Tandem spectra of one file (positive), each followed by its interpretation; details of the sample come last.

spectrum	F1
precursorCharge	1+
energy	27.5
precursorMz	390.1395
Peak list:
m/z 57.0344: 3
m/z 61.0294: 1
m/z 69.0342: 2
m/z 73.0294: 1
m/z 81.0342: 1
m/z 85.0289: 5 C4H5O2+
m/z 87.0443: 1
m/z 91.0549: 1
m/z 95.0498: 2
m/z 97.0293: 1
m/z 101.0088: 1
m/z 101.0237: 1
m/z 106.0293: 3
m/z 115.0390: 2
m/z 121.0649: 2
m/z 123.0444: 100 C7H7O2+
m/z 124.0396: 7 C6H6NO2+
m/z 124.0474: 1
m/z 127.0394: 2
m/z 129.0188: 1
m/z 137.0599: 9 C8H9O2+
m/z 143.0333: 1
m/z 145.0493: 2
m/z 152.0707: 30 C8H10NO2+
m/z 154.0862: 2
m/z 157.0133: 2
m/z 161.0292: 1
m/z 161.0442: 2
m/z 164.0701: 1
m/z 166.0866: 5 C9H12NO2+
m/z 189.0394: 5 C7H9O6+
m/z 203.0555: 4
m/z 207.0503: 3
m/z 221.0672: 1
m/z 250.0720: 1
m/z 268.0817: 4
Best ion formula, uncertain: C16H24NO10+.

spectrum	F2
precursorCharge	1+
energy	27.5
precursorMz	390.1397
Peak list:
m/z 57.0342: 3
m/z 65.0394: 2
m/z 70.1014: 4
m/z 73.0290: 2
m/z 85.0289: 3
m/z 87.0447: 2
m/z 91.0549: 19 C7H7+
m/z 98.9759: 2
m/z 107.0494: 2
m/z 115.0392: 5 C5H7O3+
m/z 119.0497: 11 C8H7O+
m/z 121.0650: 26 C8H9O+
m/z 123.0443: 81 C7H7O2+
m/z 127.0393: 3
m/z 129.0186: 1
m/z 137.0598: 100 C8H9O2+
m/z 138.0915: 7 C8H12NO+
m/z 143.0334: 3
m/z 152.0706: 27 C8H10NO2+
m/z 154.0863: 40 C8H12NO2+
m/z 157.0135: 5 C6H5O5+
m/z 171.0300: 2
m/z 177.2171: 2
m/z 189.0396: 11 C7H9O6+
m/z 203.0544: 3
m/z 207.0503: 6 C7H11O7+
Best ion formula, uncertain: C16H24NO10+.

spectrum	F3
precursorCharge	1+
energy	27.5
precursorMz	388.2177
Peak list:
m/z 56.9655: 2
m/z 58.0659: 2
m/z 59.0500: 6 C3H7O+
m/z 61.0293: 2
m/z 69.0342: 5 C4H5O+
m/z 70.0658: 4
m/z 81.0340: 3
m/z 84.0449: 2
m/z 84.0816: 2
m/z 85.0291: 13 C4H5O2+
m/z 86.0969: 2
m/z 88.1127: 4
m/z 89.0603: 65 C4H9O2+
m/z 95.0498: 3
m/z 97.0289: 5 C5H5O2+
m/z 98.9761: 3
m/z 103.0757: 4
m/z 107.0706: 3
m/z 109.0288: 3
m/z 110.0712: 2
m/z 121.0287: 3
m/z 124.0396: 2
m/z 127.0391: 6 C6H7O3+
m/z 133.0860: 11 C6H13O3+
m/z 137.0602: 2
m/z 138.0551: 2
m/z 140.0708: 4
m/z 151.0966: 49 C6H15O4+
m/z 154.0500: 3
m/z 167.0704: 5 C9H11O3+
m/z 168.0741: 3
m/z 170.0264: 2
m/z 177.0791: 2
m/z 182.0807: 2
m/z 192.1020: 4 C11H14NO2+
m/z 209.1384: 100 C9H21O5+
Likely formula C15H30O10 ([M+NH4]+, ion C15H34NO10+). Likely class: Organooxygen compounds.

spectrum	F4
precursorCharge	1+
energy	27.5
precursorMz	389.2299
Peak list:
m/z 56.9656: 1
m/z 67.0551: 1 C5H7+
m/z 69.0706: 1 C5H9+
m/z 79.0549: 1 C6H7+
m/z 81.0704: 1 C6H9+
m/z 91.0547: 1 C7H7+
m/z 93.0703: 1 C7H9+
m/z 95.0865: 1 C7H11+
m/z 105.0702: 1 C8H9+
m/z 107.0856: 1 C8H11+
m/z 109.1018: 1 C8H13+
m/z 117.0704: 1 C9H9+
m/z 119.0859: 1 C9H11+
m/z 121.1016: 1 C9H13+
m/z 131.0858: 1 C10H11+
m/z 133.1012: 1 C10H13+
m/z 137.0606: 1 C8H9O2+
m/z 145.1011: 1 C11H13+
m/z 330.1442: 1
m/z 348.1560: 1
m/z 349.1686: 1
m/z 366.1710: 1
m/z 389.2298: 100 C21H34NaO5+ precursor
Likely formula C21H34O5 ([M+Na]+, ion C21H34NaO5+). Likely class: Prenol lipids.
Structure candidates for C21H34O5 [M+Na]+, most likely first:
CC12CCC(O)CC1CCC1C2C(O)CC2(C)C1CCC2(O)C(=O)CO 0.48
CCCCCC(O)C=CC1C(O)CC2OC(=CCCCC(=O)OC)CC21 0.05
CCC=CCC=CCC1C(O)CC(O)C1C=CC(O)CCCC(=O)OC 0.04
none of these 0.43

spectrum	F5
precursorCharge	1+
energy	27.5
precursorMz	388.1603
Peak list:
m/z 51.9897: 2
m/z 53.0393: 4
m/z 55.0186: 5 C3H3O+
m/z 57.0344: 4 C3H5O+
m/z 61.0292: 5 C2H5O2+
m/z 69.0343: 33 C4H5O+
m/z 71.0497: 4 C4H7O+
m/z 73.0291: 7 C3H5O2+
m/z 81.0342: 24 C5H5O+
m/z 85.0291: 100 C4H5O2+
m/z 87.0083: 47 C3H3O3+
m/z 91.0392: 3
m/z 97.0289: 36 C5H5O2+
m/z 99.0447: 12 C5H7O2+
m/z 105.0187: 75 C3H5O4+
m/z 105.0703: 12 C8H9+
m/z 108.0448: 3
m/z 109.0288: 28 C6H5O2+
m/z 117.0185: 4
m/z 127.0391: 68 C6H7O3+
m/z 129.0182: 4 C5H5O4+
m/z 145.0495: 38 C6H9O4+
m/z 159.0294: 12 C6H7O5+
m/z 189.0387: 4
m/z 213.0398: 3
m/z 213.0915: 3
m/z 231.0500: 26 C9H11O7+
m/z 249.0602: 10 C9H13O8+
m/z 272.2867: 2
m/z 338.3208: 2
m/z 372.2176: 2
m/z 388.1638: 4 C17H26NO9+ precursor
Likely formula C17H22O9 ([M+NH4]+, ion C17H26NO9+). Likely class: Organooxygen compounds.
Structure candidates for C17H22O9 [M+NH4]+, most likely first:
O=C(O)CC(=O)OCC1OC(OCCc2ccccc2)C(O)C(O)C1O (in silico) 0.15
none of these 0.85

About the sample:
Organism listed for the study: Erythrina variegata
MS platform: Q Exactive
Title: Reference metabolome of Erythrina variegata, several tissues, redundant spectra removed
